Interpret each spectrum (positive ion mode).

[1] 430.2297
70.0654,1000 = C4H8N+
72.0811,158 = C4H10N+
86.0966,146 = C5H12N+
116.0709,50 = C5H10NO2+
183.1494,206 = C10H19N2O+
203.1019,57 = C8H15N2O4+
211.1433,42 = C11H19N2O2+
212.1028,316 = C9H14N3O3+
297.1920,192
300.0511,50
What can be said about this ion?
C18H32N5O7+; most likely C18H31N5O7 as [M+H]+. No structure assigned. Elutes at 1.0 min.

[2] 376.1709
70.0656,160 = C4H8N+
72.0810,202 = C4H10N+
84.0444,402 = C4H6NO+
86.0964,801 = C5H12N+
88.0393,207 = C3H6NO2+
102.0550,412 = C4H8NO2+
116.0702,156 = C5H10NO2+
132.1017,532 = C6H14NO2+
143.1177,89 = C7H15N2O+
159.0765,84 = C6H11N2O3+
172.0608,69 = C7H10NO4+
181.0607,550 = C8H9N2O3+ (C7H17NO5 lost)
189.1233,75 = C8H17N2O3+ (C7H9NO5 lost)
199.0714,225 = C8H11N2O4+ (C7H15NO4 lost)
217.0822,1000 = C8H13N2O5+ (C7H13NO3 lost)
227.0655,73 = C9H11N2O5+ (C6H15NO3 lost)
245.0772,430 = C9H13N2O6+ (C6H13NO2 lost)
294.1439,77 = C14H20N3O4+ (CH6O4 lost)
Annotation?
C15H26N3O8+; most likely C15H25N3O8 as [M+H]+. No structure assigned. Elutes at 0.9 min.
Chance of each structure for C15H25N3O8 [M+H]+: Asp-Glu-Leu, CC(C)CC(NC(=O)C(CCC(=O)O)NC(=O)C(N)CC(=O)O)C(=O)O, p=0.10 | Asp-Glu-Ile, CCC(C)C(NC(=O)C(CCC(=O)O)NC(=O)C(N)CC(=O)O)C(=O)O, p=0.07 | Glu-Asp-Ile, CCC(C)C(NC(=O)C(CC(=O)O)NC(=O)C(N)CCC(=O)O)C(=O)O, p=0.04 | not listed, p=0.79

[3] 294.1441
70.0653,163 = C4H8N+
84.0810,126 = C5H10N+
86.0965,683 = C5H12N+
120.0808,1000 = C8H10N+ (C6H10N2O4 lost)
130.0652,53 = C9H8N+ (C5H12N2O4 lost)
162.0548,108 = C9H8NO2+ (C5H12N2O2 lost)
177.1023,468 = C10H13N2O+ (C4H7NO3 lost)
205.0979,132 = C11H13N2O2+ (C3H7NO2 lost)
Annotation?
C14H20N3O4+; most likely C14H19N3O4 as [M+H]+. No structure assigned. Elutes at 1.0 min.

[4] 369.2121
70.0654,765 = C4H8N+
87.0443,61 = C4H7O2+
110.0711,88 = C5H8N3+
120.0808,258 = C8H10N+
125.1053,63
127.0866,1000 = C6H11N2O+
155.0816,628 = C7H11N2O2+
176.1070,93 = C11H14NO+ (C6H15N3O4 lost)
215.1392,113 = C10H19N2O3+ (C7H10N2O2 lost)
240.1272,77
302.6819,63
What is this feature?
C17H29N4O5+; most likely C17H28N4O5 as [M+H]+. No structure assigned. Elutes at 1.0 min.
Chance of each structure for C17H28N4O5 [M+H]+: CC(C)C(NC(=O)C1CCCN1C(=O)C1CCCN1C(=O)CN)C(=O)O (in silico), p=0.22 | not listed, p=0.78

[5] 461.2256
72.0810,65 = C4H10N+
84.0445,212 = C4H6NO+
86.0965,1000 = C5H12N+
101.0708,40 = C4H9N2O+
102.0549,60 = C4H8NO2+
129.0660,60 = C5H9N2O2+
130.0495,47 = C5H8NO3+
195.0771,50 = C9H11N2O3+
201.0871,49 = C8H13N2O4+
203.1403,230
231.0971,151 = C9H15N2O5+
259.0921,161 = C10H15N2O6+
Which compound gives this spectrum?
C19H33N4O9+; most likely C19H32N4O9 as [M+H]+. No structure assigned. Elutes at 0.9 min.

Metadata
Organism or sample type: Mus musculus
Instrument: Q Exactive
Preparation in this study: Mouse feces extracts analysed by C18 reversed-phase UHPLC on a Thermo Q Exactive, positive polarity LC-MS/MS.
Genotype: Fpr1 knockout
Medium: high-fat diet
Material: feces
Project: SEED - Fpr1
